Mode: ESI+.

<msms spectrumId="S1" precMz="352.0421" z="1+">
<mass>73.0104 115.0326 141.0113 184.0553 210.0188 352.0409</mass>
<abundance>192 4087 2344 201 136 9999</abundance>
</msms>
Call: Meloxicam, C14H13N3O4S2, [M+H]+, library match (level 2). SMILES c1cccc2c1C(O)=C(C(=O)Nc1ncc(C)s1)N(C)S2(=O)=O The spectrum does not separate it from Cc1cnc(NC(=O)C2C(=O)c3ccccc3S(=O)(=O)N2C)s1. Class: Organoheterocyclic compounds > Benzothiazines. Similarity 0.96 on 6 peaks. Elutes at 0.3 min.
Annotated peaks: 352.0409 = C14H14N3O4S2+ (precursor); 141.0113 = C5H5N2OS+; 115.0326 = C4H7N2S+; 73.0104 = C3H5S+

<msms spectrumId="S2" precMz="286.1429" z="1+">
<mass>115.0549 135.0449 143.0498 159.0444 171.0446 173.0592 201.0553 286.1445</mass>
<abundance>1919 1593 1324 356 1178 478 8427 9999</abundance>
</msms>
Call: Neutral formula C17H19NO3 ([M+H]+); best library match Piperine, SMILES c12cc(C=CC=CC(=O)N3CCCCC3)ccc1OCO2. Stereochemistry is not determined. Class: Alkaloids and derivatives. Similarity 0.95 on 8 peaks. Elutes at 0.5 min.
Annotated peaks: 286.1445 = C17H20NO3+ (precursor); 201.0553 = C12H9O3+ (*C(=O)C=CC=Cc1ccc2c(c1)OCO2); 173.0592 = C11H9O2+ (*C=CC=Cc1ccc2c(c1)OCO2); 171.0446 = C11H7O2+; 159.0444 = C10H7O2+; 143.0498 = C10H7O+; 135.0449 = C8H7O2+; 115.0549 = C9H7+

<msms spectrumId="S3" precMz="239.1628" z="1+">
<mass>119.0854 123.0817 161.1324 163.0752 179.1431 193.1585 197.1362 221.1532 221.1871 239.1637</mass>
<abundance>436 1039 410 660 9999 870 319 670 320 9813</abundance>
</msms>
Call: C14H23O3+; most likely C14H22O3 as [M+H]+. No structure assigned. Confidence 0.96. Elutes at 0.6 min.
Annotated peaks: 239.1637 = C14H23O3+ (precursor); 221.1532 = C14H21O2+ (H2O lost); 193.1585 = C13H21O+ (CH2O2 lost); 179.1431 = C12H19O+ (C2H4O2 lost); 161.1324 = C12H17+ (C2H6O3 lost); 119.0854 = C9H11+
Chance of each structure for C14H22O3 [M+H]+: 0.30 3,4-Dimethyl-5-pentyl-2-furanpropanoic acid, CCCCCc1oc(CCC(=O)O)c(C)c1C; 0.05 2-(4-ethyl-2-oxo-3-pentylcyclopent-3-en-1-yl)acetic acid, CCCCCC1=C(CC)CC(CC(=O)O)C1=O; 0.65 not listed

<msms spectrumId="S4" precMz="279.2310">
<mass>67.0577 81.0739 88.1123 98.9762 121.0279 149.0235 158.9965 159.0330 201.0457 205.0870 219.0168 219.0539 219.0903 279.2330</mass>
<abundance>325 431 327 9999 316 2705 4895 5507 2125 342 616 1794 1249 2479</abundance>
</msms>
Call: Unknown. Elutes at 0.8 min.

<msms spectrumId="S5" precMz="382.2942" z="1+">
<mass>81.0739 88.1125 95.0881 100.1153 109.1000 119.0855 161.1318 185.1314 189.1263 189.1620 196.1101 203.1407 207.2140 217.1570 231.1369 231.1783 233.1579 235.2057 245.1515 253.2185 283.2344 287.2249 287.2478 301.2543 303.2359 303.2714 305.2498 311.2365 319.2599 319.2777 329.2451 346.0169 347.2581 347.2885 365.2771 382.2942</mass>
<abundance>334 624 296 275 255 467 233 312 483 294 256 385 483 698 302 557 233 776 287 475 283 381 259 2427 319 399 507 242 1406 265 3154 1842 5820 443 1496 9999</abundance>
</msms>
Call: The ion is C22H40NO4+. Confidence 0.92. Elutes at 0.8 min.
Annotated peaks: 382.2942 = C22H40NO4+ (precursor); 347.2581 = C22H35O3+ (H2O + NH3 lost); 311.2365 = C22H31O+ (H9NO3 lost); 301.2543 = C21H33O+ (CH7NO3 lost); 235.2057 = C16H27O+; 119.0855 = C9H11+

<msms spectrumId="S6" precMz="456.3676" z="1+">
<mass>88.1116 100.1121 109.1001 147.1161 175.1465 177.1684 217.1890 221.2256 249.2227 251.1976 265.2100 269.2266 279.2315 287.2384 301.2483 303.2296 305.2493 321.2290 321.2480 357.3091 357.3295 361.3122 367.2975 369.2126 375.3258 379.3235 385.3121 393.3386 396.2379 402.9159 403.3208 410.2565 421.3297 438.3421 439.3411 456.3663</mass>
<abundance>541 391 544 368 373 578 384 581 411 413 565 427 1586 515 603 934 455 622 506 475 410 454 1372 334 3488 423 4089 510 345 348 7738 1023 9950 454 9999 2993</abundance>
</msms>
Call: The ion is C26H50NO5+. Confidence 0.95. Elutes at 0.9 min.
Annotated peaks: 456.3663 = C26H50NO5+ (precursor); 439.3411 = C26H47O5+ (NH3 lost); 421.3297 = C26H45O4+ (H2O + NH3 lost); 403.3208 = C26H43O3+ (2 H2O + NH3 lost); 393.3386 = C25H45O3+ (CH5NO2 lost); 385.3121 = C26H41O2+ (H9NO3 lost); 375.3258 = C25H43O2+ (CH7NO3 lost); 361.3122 = C24H41O2+ (C2H9NO3 lost); 279.2315 = C18H31O2+; 249.2227 = C17H29O+; 221.2256 = C16H29+

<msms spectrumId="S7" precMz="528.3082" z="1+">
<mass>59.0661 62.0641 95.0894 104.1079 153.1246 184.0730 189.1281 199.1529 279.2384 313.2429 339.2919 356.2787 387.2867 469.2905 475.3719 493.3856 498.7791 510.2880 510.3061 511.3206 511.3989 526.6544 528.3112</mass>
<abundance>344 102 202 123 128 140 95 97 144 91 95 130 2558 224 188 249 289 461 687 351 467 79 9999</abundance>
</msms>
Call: The ion is best explained as C27H47NO7P+. Elutes at 1.5 min.
Annotated peaks: 528.3112 = C27H47NO7P+ (precursor); 356.2787 = C20H38NO4+; 184.0730 = C5H15NO4P+; 104.1079 = C5H14NO+

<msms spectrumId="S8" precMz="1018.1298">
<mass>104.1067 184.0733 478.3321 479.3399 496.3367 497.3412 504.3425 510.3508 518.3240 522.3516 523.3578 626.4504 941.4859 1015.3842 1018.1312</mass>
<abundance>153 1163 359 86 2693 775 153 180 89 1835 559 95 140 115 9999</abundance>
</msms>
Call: No confident match or formula. Elutes at 1.6 min.

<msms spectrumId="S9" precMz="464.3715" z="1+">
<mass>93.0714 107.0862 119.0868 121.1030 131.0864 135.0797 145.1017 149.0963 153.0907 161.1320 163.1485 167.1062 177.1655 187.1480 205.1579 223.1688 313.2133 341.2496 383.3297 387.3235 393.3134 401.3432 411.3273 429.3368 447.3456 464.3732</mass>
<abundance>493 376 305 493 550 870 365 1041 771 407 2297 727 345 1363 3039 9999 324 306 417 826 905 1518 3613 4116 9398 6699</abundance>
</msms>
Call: Best ion formula, uncertain: C28H50NO4+. Confidence 0.81. Elutes at 1.6 min.
Annotated peaks: 464.3732 = C28H50NO4+ (precursor); 447.3456 = C28H47O4+ (NH3 lost); 429.3368 = C28H45O3+ (H2O + NH3 lost); 411.3273 = C28H43O2+ (2 H2O + NH3 lost); 401.3432 = C27H45O2+ (CH5NO2 lost); 383.3297 = C27H43O+ (CH7NO3 lost); 223.1688 = C14H23O2+; 205.1579 = C14H21O+; 187.1480 = C14H19+; 167.1062 = C10H15O2+; 163.1485 = C12H19+; 161.1320 = C12H17+; 153.0907 = C9H13O2+; 149.0963 = C10H13O+; 135.0797 = C9H11O+; 131.0864 = C10H11+

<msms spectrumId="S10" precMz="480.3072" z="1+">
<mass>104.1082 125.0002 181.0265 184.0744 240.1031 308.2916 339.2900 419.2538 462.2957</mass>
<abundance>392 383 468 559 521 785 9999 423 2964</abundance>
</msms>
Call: The ion is C23H47NO7P+. Likely class: Glycerophospholipids. Confidence 1.00. Elutes at 1.8 min.
Annotated peaks: 339.2900 = C21H39O3+; 184.0744 = C5H15NO4P+; 181.0265 = C5H10O5P+

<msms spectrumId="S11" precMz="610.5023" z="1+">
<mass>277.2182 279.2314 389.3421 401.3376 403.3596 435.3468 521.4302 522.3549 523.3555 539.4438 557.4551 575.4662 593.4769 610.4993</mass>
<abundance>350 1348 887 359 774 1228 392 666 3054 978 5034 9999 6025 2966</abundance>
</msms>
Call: C36H68NO6+; most likely C36H64O6 as [M+NH4]+. No structure assigned. Confidence 0.97. Elutes at 1.8 min.
Annotated peaks: 610.4993 = C36H68NO6+ (precursor); 593.4769 = C36H65O6+ (NH3 lost); 575.4662 = C36H63O5+ (H2O + NH3 lost); 557.4551 = C36H61O4+ (2 H2O + NH3 lost); 539.4438 = C36H59O3+ (H9NO3 lost); 435.3468 = C27H47O4+; 403.3596 = C27H47O2+; 389.3421 = C26H45O2+; 279.2314 = C18H31O2+

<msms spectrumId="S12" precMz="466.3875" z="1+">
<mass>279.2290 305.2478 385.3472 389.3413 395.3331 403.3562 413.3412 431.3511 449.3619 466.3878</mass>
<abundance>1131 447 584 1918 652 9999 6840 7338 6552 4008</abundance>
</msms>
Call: The ion is C28H52NO4+. Confidence 1.00. Elutes at 1.9 min.
Annotated peaks: 466.3878 = C28H52NO4+ (precursor); 449.3619 = C28H49O4+ (NH3 lost); 431.3511 = C28H47O3+ (H2O + NH3 lost); 413.3412 = C28H45O2+ (2 H2O + NH3 lost); 403.3562 = C27H47O2+ (CH5NO2 lost); 395.3331 = C28H43O+ (H9NO3 lost); 389.3413 = C26H45O2+ (C2H7NO2 lost); 385.3472 = C27H45O+ (CH7NO3 lost); 305.2478 = C20H33O2+

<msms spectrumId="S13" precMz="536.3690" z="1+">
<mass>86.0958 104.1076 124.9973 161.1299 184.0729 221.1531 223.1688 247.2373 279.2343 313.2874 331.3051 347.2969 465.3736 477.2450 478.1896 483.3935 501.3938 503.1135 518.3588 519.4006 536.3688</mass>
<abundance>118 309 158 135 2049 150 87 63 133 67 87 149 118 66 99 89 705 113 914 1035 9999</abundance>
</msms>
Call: Level 3: LPC 19:1 | C27H54NO7P | [M+H]+. Elutes at 2.1 min.
Annotated peaks: 536.3688 = C27H55NO7P+ (precursor); 518.3588 = C27H53NO6P+ (H2O lost); 465.3736 = C25H54O5P+ (C2HNO2 lost); 223.1688 = C14H23O2+; 221.1531 = C14H21O2+; 184.0729 = C5H15NO4P+; 104.1076 = C5H14NO+; 86.0958 = C5H12N+

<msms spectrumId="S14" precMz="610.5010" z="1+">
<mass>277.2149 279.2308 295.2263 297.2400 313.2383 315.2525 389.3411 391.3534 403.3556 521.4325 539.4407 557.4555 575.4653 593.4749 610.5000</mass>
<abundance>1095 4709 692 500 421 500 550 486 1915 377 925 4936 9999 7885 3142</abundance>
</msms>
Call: C36H68NO6+; most likely C36H64O6 as [M+NH4]+. No structure assigned. Confidence 0.99. Elutes at 2.2 min.
Annotated peaks: 610.5000 = C36H68NO6+ (precursor); 575.4653 = C36H63O5+ (H2O + NH3 lost); 557.4555 = C36H61O4+ (2 H2O + NH3 lost); 403.3556 = C27H47O2+; 389.3411 = C26H45O2+; 315.2525 = C18H35O4+; 313.2383 = C18H33O4+; 295.2263 = C18H31O3+; 279.2308 = C18H31O2+

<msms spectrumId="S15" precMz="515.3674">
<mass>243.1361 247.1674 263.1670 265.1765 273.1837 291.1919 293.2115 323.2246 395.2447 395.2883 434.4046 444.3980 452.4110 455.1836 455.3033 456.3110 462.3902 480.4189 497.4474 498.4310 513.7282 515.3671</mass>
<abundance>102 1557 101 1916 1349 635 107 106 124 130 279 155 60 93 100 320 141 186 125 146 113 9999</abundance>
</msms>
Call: No annotation. Elutes at 2.2 min.

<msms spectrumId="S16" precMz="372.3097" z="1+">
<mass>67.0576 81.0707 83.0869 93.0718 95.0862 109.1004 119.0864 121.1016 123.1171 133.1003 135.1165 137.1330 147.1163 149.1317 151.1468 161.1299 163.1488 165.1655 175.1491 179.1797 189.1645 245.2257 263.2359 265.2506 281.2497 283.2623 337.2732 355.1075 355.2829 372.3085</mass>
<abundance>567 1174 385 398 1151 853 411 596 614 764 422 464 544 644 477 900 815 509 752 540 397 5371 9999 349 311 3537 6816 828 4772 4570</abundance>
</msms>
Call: The ion is C21H42NO4+. Likely class: Fatty Acyls. Confidence 1.00. Elutes at 2.3 min.
Annotated peaks: 372.3085 = C21H42NO4+ (precursor); 355.2829 = C21H39O4+ (NH3 lost); 337.2732 = C21H37O3+ (H2O + NH3 lost); 283.2623 = C18H35O2+ (C3H7NO2 lost); 263.2359 = C18H31O+; 245.2257 = C18H29+; 179.1797 = C13H23+; 175.1491 = C13H19+; 163.1488 = C12H19+; 147.1163 = C11H15+; 137.1330 = C10H17+; 135.1165 = C10H15+; 123.1171 = C9H15+; 121.1016 = C9H13+; 119.0864 = C9H11+; 109.1004 = C8H13+; 95.0862 = C7H11+; 81.0707 = C6H9+

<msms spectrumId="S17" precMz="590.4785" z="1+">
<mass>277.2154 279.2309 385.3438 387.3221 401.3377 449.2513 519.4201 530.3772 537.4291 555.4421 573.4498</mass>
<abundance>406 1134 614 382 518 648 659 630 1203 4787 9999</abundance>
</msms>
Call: C36H64NO5+; most likely C36H60O5 as [M+NH4]+. No structure assigned. Confidence 0.93. Elutes at 2.4 min.
Annotated peaks: 573.4498 = C36H61O5+ (NH3 lost); 555.4421 = C36H59O4+ (H2O + NH3 lost); 537.4291 = C36H57O3+ (2 H2O + NH3 lost); 519.4201 = C36H55O2+ (H9NO3 lost); 279.2309 = C18H31O2+; 277.2154 = C18H29O2+

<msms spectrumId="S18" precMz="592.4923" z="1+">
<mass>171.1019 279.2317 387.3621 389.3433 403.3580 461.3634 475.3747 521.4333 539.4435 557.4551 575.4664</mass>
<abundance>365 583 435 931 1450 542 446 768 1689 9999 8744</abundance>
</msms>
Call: C36H66NO5+; most likely C36H62O5 as [M+NH4]+. No structure assigned. Confidence 0.93. Elutes at 2.7 min.
Annotated peaks: 575.4664 = C36H63O5+ (NH3 lost); 557.4551 = C36H61O4+ (H2O + NH3 lost); 521.4333 = C36H57O2+ (H9NO3 lost); 461.3634 = C29H49O4+; 403.3580 = C27H47O2+; 389.3433 = C26H45O2+; 387.3621 = C27H47O+; 279.2317 = C18H31O2+

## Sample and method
Run type: pooled QC
Dataset: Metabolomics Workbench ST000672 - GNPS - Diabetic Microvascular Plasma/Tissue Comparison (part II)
